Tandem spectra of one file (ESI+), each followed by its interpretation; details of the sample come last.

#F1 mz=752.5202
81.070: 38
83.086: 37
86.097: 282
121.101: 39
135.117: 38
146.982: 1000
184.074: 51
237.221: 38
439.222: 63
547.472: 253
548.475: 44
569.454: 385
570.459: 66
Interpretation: The ion is C40H76NNaO8P+. Likely class: Glycerophospholipids. Estimated probability 0.93. RT 3453 s.
Assigned peaks: 86.097 C5H12N+ | 146.982 C2H5NaO4P+

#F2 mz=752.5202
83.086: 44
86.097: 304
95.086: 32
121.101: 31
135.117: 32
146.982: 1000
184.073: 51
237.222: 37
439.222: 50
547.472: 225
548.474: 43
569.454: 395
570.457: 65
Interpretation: The ion is C40H76NNaO8P+. Estimated probability 0.93. RT 3458 s.
Assigned peaks: 83.086 C6H11+ | 86.097 C5H12N+ | 146.982 C2H5NaO4P+

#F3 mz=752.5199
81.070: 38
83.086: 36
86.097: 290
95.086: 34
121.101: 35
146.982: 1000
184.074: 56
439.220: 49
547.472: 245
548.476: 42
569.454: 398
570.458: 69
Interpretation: The ion is C40H76NNaO8P+. Estimated probability 0.93. RT 3464 s.
Assigned peaks: 86.097 C5H12N+ | 146.982 C2H5NaO4P+

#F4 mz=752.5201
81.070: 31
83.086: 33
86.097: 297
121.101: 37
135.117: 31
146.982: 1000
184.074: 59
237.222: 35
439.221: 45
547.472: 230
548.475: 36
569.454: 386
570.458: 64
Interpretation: The ion is C40H76NNaO8P+. Likely class: Glycerophospholipids. Estimated probability 0.93. RT 3469 s.
Assigned peaks: 86.097 C5H12N+ | 146.982 C2H5NaO4P+ | 569.454 C35H62NaO4+

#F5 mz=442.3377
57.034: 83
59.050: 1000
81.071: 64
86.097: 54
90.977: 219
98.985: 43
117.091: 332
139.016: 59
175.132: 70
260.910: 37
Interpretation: [M+NH4]+ of C21H44O8: PPG (7), CC(O)COC(C)COC(C)COC(C)COC(C)COC(C)COC(C)CO, or an isomer much like it. Likely class: Organooxygen compounds. Estimated probability 0.92. RT 3470 s.
Chance of each structure for C21H44O8 [M+NH4]+: PPG (7), CC(O)COC(C)COC(C)COC(C)COC(C)COC(C)COC(C)CO 0.34 | CC(O)COCC(C)OCC(C)OCC(C)OCC(C)OCC(C)OCC(C)O 0.06 | other 0.60
Assigned peaks: 57.034 C3H5O+ | 59.050 C3H7O+ | 81.071 C6H9+ | 117.091 C6H13O2+

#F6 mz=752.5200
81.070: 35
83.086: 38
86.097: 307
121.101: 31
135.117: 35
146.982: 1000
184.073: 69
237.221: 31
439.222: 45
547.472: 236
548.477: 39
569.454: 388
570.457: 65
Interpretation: The ion is C40H76NNaO8P+. Estimated probability 0.93. RT 3475 s.
Assigned peaks: 86.097 C5H12N+ | 146.982 C2H5NaO4P+

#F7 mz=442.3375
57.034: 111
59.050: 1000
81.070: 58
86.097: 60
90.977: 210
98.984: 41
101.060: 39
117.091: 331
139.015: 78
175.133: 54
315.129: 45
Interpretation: [M+NH4]+ of C21H44O8: PPG (7), CC(O)COC(C)COC(C)COC(C)COC(C)COC(C)COC(C)CO, or an isomer much like it. Likely class: Organooxygen compounds. Estimated probability 0.92. RT 3476 s.
Chance of each structure for C21H44O8 [M+NH4]+: PPG (7), CC(O)COC(C)COC(C)COC(C)COC(C)COC(C)COC(C)CO 0.34 | CC(O)COCC(C)OCC(C)OCC(C)OCC(C)OCC(C)OCC(C)O 0.06 | other 0.60
Assigned peaks: 57.034 C3H5O+ | 59.050 C3H7O+ | 81.070 C6H9+ | 117.091 C6H13O2+ | 175.133 C9H19O3+

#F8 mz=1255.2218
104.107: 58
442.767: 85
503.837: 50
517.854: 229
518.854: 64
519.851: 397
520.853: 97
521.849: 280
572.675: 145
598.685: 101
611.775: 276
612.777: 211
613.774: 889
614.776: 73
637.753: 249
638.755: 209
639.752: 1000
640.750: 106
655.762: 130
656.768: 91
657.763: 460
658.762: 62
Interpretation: No confident match or formula. RT 3480 s.

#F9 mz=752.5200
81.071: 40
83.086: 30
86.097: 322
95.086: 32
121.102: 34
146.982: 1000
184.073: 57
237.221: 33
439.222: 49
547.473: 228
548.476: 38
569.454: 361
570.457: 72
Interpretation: The ion is C40H76NNaO8P+. Estimated probability 0.93. RT 3485 s.
Assigned peaks: 81.071 C6H9+ | 86.097 C5H12N+ | 146.982 C2H5NaO4P+ | 439.222 C21H37NaO6P+

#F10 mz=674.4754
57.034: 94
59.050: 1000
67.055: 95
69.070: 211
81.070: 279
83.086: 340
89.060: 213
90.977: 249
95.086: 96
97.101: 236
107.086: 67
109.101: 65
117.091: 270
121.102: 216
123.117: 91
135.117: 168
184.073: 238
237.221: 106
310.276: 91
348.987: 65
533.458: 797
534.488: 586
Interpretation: The ion is C36H69NO8P+. Estimated probability 0.99. RT 3490 s.
Assigned peaks: 57.034 C3H5O+ | 59.050 C3H7O+ | 67.055 C5H7+ | 69.070 C5H9+ | 81.070 C6H9+ | 83.086 C6H11+ | 95.086 C7H11+ | 97.101 C7H13+ | 107.086 C8H11+ | 109.101 C8H13+ | 117.091 C6H13O2+ | 121.102 C9H13+ | 123.117 C9H15+ | 135.117 C10H15+ | 184.073 C5H15NO4P+ | 237.221 C16H29O+ | 310.276 C19H36NO2+ | 533.458 C34H61O4+

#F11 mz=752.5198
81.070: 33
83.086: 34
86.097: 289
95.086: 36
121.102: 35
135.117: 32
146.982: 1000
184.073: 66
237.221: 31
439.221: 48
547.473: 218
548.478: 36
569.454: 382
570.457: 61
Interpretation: The ion is C40H76NNaO8P+. Estimated probability 0.93. RT 3490 s.
Assigned peaks: 86.097 C5H12N+ | 146.982 C2H5NaO4P+

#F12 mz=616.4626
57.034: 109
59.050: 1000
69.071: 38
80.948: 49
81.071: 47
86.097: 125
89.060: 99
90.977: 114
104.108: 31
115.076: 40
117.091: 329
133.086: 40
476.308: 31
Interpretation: [M+NH4]+ of C30H62O11: PPG (10), CC(O)COC(C)COC(C)COC(C)COC(C)COC(C)COC(C)COC(C)COC(C)COC(C)CO, or an isomer much like it. Estimated probability 0.91. RT 3493 s.
Chance of each structure for C30H62O11 [M+NH4]+: PPG (10), CC(O)COC(C)COC(C)COC(C)COC(C)COC(C)COC(C)COC(C)COC(C)COC(C)CO 0.28 | other 0.72
Assigned peaks: 57.034 C3H5O+ | 59.050 C3H7O+ | 81.071 C6H9+ | 89.060 C4H9O2+ | 117.091 C6H13O2+ | 133.086 C6H13O3+

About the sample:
Source: Bathymodiolus brooksi
Mass spectrometer: Q Exactive
Preparation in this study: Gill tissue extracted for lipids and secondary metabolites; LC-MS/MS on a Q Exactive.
Material: gill tissue
Project: Bathymodiolus comp
Accession: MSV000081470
